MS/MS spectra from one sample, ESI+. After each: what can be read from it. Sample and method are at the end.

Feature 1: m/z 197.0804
(73.028, 11) C3H5O2+ (loss of C7H8O2)|(91.038, 7) C3H7O3+ (loss of C7H6O)|(107.085, 5) C8H11+ (loss of C2H2O4)|(111.043, 9) C6H7O2+ (loss of C4H6O2)|(119.085, 5) C9H11+ (loss of CH2O4)|(123.081, 5) C8H11O+ (loss of C2H2O3)|(125.059, 59) C7H9O2+ (loss of C3H4O2)|(133.101, 8)|(135.116, 18)|(137.059, 8) C8H9O2+ (loss of C2H4O2)|(137.096, 9)|(139.075, 4) C8H11O2+ (loss of C2H2O2)|(144.997, 6)|(151.039, 100) C8H7O3+ (loss of C2H6O)|(151.075, 15) C9H11O2+ (loss of CH2O2)|(151.111, 5)|(153.054, 27) C8H9O3+ (loss of C2H4O)|(155.070, 8) C8H11O3+ (loss of C2H2O)|(161.096, 9)|(179.070, 76) C10H11O3+ (loss of H2O)|(179.106, 48)|(197.081, 84) precursor
Interpretation: Likely formula C10H12O4 ([M+H]+, ion C10H13O4+). Confidence 0.89. Eluted at 0.8 min.

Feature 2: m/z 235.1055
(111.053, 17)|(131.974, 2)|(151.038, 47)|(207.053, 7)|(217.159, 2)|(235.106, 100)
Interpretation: Not annotated. Eluted at 0.9 min.

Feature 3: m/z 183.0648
(95.049, 13) C6H7O+ (loss of C3H4O3)|(105.033, 32) C7H5O+ (loss of C2H6O3)|(113.963, 10)|(123.044, 38) C7H7O2+ (loss of C2H4O2)|(123.080, 9)|(124.052, 6) C7H8O2+•|(127.015, 6)|(131.974, 14)|(133.028, 7) C8H5O2+ (loss of CH6O2)|(137.059, 25) C8H9O2+ (loss of CH2O2)|(137.096, 6)|(139.075, 28) C8H11O2+ (loss of CO2)|(140.047, 7) C7H8O3+•|(151.086, 6)|(155.047, 6)|(155.070, 27) C8H11O3+ (loss of CO)|(155.974, 20)|(159.969, 16)|(165.054, 15) C9H9O3+ (loss of H2O)|(165.091, 12)|(177.956, 16)|(183.065, 100) precursor
Interpretation: Likely formula C9H10O4 ([M+H]+, ion C9H11O4+). Confidence 0.76. Eluted at 1.5 min.

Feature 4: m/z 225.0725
(57.892, 1)|(105.033, 3) C7H5O+ (loss of C2H9NaO4)|(111.006, 1)|(143.141, 1)|(148.819, 1)|(151.039, 2) C8H7O3+ (loss of CH7NaO2)|(151.075, 2) C9H11O2+ (loss of H3NaO3)|(163.039, 1)|(163.073, 2) C8H12NaO2+ (loss of CH2O3)|(165.054, 3) C9H9O3+ (loss of H5NaO2)|(165.091, 2)|(179.034, 1)|(179.069, 5)|(183.065, 1) C9H11O4+ (loss of H3NaO)|(189.917, 1)|(197.060, 2)|(197.095, 2)|(207.063, 13) C9H12NaO4+ (loss of H2O)|(207.099, 1)|(207.116, 2)|(207.175, 2)|(225.073, 100) precursor
Interpretation: Likely formula C9H14O5 ([M+Na]+, ion C9H14NaO5+). Confidence 0.93. Eluted at 1.6 min.

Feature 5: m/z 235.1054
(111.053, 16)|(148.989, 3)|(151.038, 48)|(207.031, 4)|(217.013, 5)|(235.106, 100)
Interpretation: Not annotated. Eluted at 1.8 min.

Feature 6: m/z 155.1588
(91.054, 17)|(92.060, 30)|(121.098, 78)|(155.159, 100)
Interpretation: No confident match or formula. Eluted at 2.7 min.

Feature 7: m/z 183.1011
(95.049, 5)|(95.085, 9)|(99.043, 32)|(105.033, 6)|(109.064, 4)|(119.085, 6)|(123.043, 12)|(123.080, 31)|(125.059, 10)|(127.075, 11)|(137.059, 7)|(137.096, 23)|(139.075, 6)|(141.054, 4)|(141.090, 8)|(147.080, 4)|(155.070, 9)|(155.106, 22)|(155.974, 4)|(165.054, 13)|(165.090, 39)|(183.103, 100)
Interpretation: Not annotated. Eluted at 2.7 min.

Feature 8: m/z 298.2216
(59.050, 8) C3H7O+|(89.059, 36) C4H9O2+|(93.070, 5) C7H9+|(96.044, 6)|(103.075, 63) C5H11O2+ (loss of C8H21NO4)|(110.096, 12)|(133.085, 51) C6H13O3+ (loss of C7H19NO3)|(135.080, 6) C9H11O+ (loss of C4H21NO5)|(147.101, 34) C7H15O3+ (loss of C6H17NO3)|(165.112, 6) C7H17O4+ (loss of C6H15NO2)|(166.086, 6)|(177.112, 14)|(184.132, 41) C10H18NO2+ (loss of C3H14O4)|(209.139, 10)|(224.164, 29)|(234.112, 5)|(253.164, 100) C11H25O6+ (loss of C2H7N)|(262.144, 5)|(266.102, 6)|(280.121, 8)|(280.157, 12)|(280.189, 13)
Interpretation: Ion formula C13H32NO6+; adduct and structure open. Likely class: Organooxygen compounds. Confidence 0.93. Eluted at 3.0 min.

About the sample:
Source given for the study: environmental samples
Instrument: LTQ Orbitrap Elite
Setting: coastal air
Latitude and longitude as deposited: 32.63 N, 117.14 W
Method: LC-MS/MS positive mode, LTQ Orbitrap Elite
Material: aerosol
Title: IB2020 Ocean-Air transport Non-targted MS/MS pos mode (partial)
